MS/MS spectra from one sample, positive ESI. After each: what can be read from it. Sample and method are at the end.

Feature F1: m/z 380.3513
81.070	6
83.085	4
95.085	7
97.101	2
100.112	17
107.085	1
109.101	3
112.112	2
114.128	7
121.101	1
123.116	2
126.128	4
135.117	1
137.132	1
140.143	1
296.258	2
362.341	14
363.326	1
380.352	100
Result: Ion C24H46NO2+, likely [M+H]+ of C24H45NO2; structure open. It comes off at 295 s.
Fragment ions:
  m/z 81.070 C6H9+
  m/z 83.085 C6H11+
  m/z 95.085 C7H11+
  m/z 97.101 C7H13+
  m/z 100.112 C6H14N+
  m/z 107.085 C8H11+
  m/z 109.101 C8H13+
  m/z 112.112 C7H14N+
  m/z 114.128 C7H16N+
  m/z 121.101 C9H13+
  m/z 123.116 C9H15+
  m/z 126.128 C8H16N+
  m/z 135.117 C10H15+
  m/z 140.143 C9H18N+
  m/z 296.258 C18H34NO2+ (loss of C6H12)
  m/z 362.341 C24H44NO+ (loss of H2O)
  m/z 363.326 C24H43O2+ (loss of NH3)
  m/z 380.352 precursor

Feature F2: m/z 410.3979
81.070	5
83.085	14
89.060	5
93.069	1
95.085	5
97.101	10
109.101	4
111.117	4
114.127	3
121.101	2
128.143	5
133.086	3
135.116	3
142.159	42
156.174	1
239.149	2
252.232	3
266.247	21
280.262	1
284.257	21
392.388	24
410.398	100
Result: Ion C26H52NO2+, likely [M+H]+ of C26H51NO2; structure open. It comes off at 330 s.
Fragment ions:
  m/z 81.070 C6H9+
  m/z 83.085 C6H11+
  m/z 95.085 C7H11+
  m/z 97.101 C7H13+
  m/z 109.101 C8H13+
  m/z 111.117 C8H15+
  m/z 114.127 C7H16N+
  m/z 121.101 C9H13+
  m/z 128.143 C8H18N+
  m/z 135.116 C10H15+
  m/z 142.159 C9H20N+
  m/z 252.232 C16H30NO+ (loss of C10H22O)
  m/z 266.247 C17H32NO+ (loss of C9H20O)
  m/z 284.257 C17H34NO2+ (loss of C9H18)
  m/z 392.388 C26H50NO+ (loss of H2O)
  m/z 410.398 precursor

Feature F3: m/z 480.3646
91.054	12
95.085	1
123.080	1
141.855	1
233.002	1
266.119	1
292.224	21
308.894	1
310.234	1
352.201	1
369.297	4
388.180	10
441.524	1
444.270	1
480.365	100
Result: Ion C26H51NNaO5+, likely [M+Na]+ of C26H51NO5; structure open. Class: Fatty Acyls. This ion alone may not settle the call. It comes off at 362 s.
Fragment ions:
  m/z 91.054 C7H7+
  m/z 95.085 C7H11+
  m/z 292.224 C16H31NNaO2+ (loss of C10H20O3)
  m/z 480.365 precursor

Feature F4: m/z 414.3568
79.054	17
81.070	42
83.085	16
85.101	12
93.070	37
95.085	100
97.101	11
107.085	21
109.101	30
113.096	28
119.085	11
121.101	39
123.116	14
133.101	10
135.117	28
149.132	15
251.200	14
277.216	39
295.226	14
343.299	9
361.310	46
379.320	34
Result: Ion C24H48NO4+, likely [M+NH4]+ of C24H44O4; structure open. It comes off at 384 s.
Fragment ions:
  m/z 79.054 C6H7+
  m/z 81.070 C6H9+
  m/z 83.085 C6H11+
  m/z 85.101 C6H13+
  m/z 93.070 C7H9+
  m/z 95.085 C7H11+
  m/z 97.101 C7H13+
  m/z 107.085 C8H11+
  m/z 109.101 C8H13+
  m/z 113.096 C7H13O+
  m/z 119.085 C9H11+
  m/z 121.101 C9H13+
  m/z 123.116 C9H15+
  m/z 133.101 C10H13+
  m/z 135.117 C10H15+
  m/z 149.132 C11H17+
  m/z 343.299 C24H39O+ (loss of H9NO3)
  m/z 361.310 C24H41O2+ (loss of 2 H2O + NH3)
  m/z 379.320 C24H43O3+ (loss of H2O + NH3)

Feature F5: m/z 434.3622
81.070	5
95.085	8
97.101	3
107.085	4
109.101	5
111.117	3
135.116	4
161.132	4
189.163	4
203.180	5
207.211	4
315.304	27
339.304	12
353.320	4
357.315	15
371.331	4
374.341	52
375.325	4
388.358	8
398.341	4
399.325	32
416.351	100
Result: Ion C27H48NO3+, likely [M+H]+ of C27H47NO3; structure open. It comes off at 398 s.
Fragment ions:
  m/z 81.070 C6H9+
  m/z 95.085 C7H11+
  m/z 107.085 C8H11+
  m/z 109.101 C8H13+
  m/z 135.116 C10H15+
  m/z 161.132 C12H17+
  m/z 189.163 C14H21+
  m/z 203.180 C15H23+
  m/z 207.211 C15H27+
  m/z 315.304 C23H39+ (loss of C4H9NO3)
  m/z 339.304 C25H39+ (loss of C2H9NO3)
  m/z 357.315 C25H41O+ (loss of C2H7NO2)
  m/z 374.341 C25H44NO+ (loss of C2H4O2)
  m/z 388.358 C26H46NO+ (loss of CH2O2)
  m/z 399.325 C27H43O2+ (loss of H2O + NH3)
  m/z 416.351 C27H46NO2+ (loss of H2O)

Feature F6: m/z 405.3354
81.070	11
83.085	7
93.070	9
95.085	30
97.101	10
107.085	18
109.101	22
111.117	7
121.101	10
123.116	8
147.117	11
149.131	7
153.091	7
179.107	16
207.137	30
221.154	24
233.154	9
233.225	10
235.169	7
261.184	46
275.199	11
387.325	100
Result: The ion is C26H45O3+. It comes off at 424 s.
Fragment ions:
  m/z 81.070 C6H9+
  m/z 83.085 C6H11+
  m/z 93.070 C7H9+
  m/z 95.085 C7H11+
  m/z 97.101 C7H13+
  m/z 107.085 C8H11+
  m/z 109.101 C8H13+
  m/z 111.117 C8H15+
  m/z 121.101 C9H13+
  m/z 123.116 C9H15+
  m/z 147.117 C11H15+
  m/z 149.131 C11H17+
  m/z 153.091 C9H13O2+
  m/z 179.107 C11H15O2+
  m/z 207.137 C13H19O2+ (loss of C13H26O)
  m/z 221.154 C14H21O2+ (loss of C12H24O)
  m/z 233.154 C15H21O2+ (loss of C11H24O)
  m/z 233.225 C17H29+ (loss of C9H16O3)
  m/z 235.169 C15H23O2+ (loss of C11H22O)
  m/z 261.184 C17H25O2+ (loss of C9H20O)
  m/z 275.199 C18H27O2+ (loss of C8H18O)
  m/z 387.325 C26H43O2+ (loss of H2O)

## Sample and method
Organism: Homo sapiens
Instrument: Q Exactive
This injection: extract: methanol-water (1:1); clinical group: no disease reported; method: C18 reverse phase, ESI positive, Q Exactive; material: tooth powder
Project: phase2 1000 teeth
Keywords: Teeth, Stains
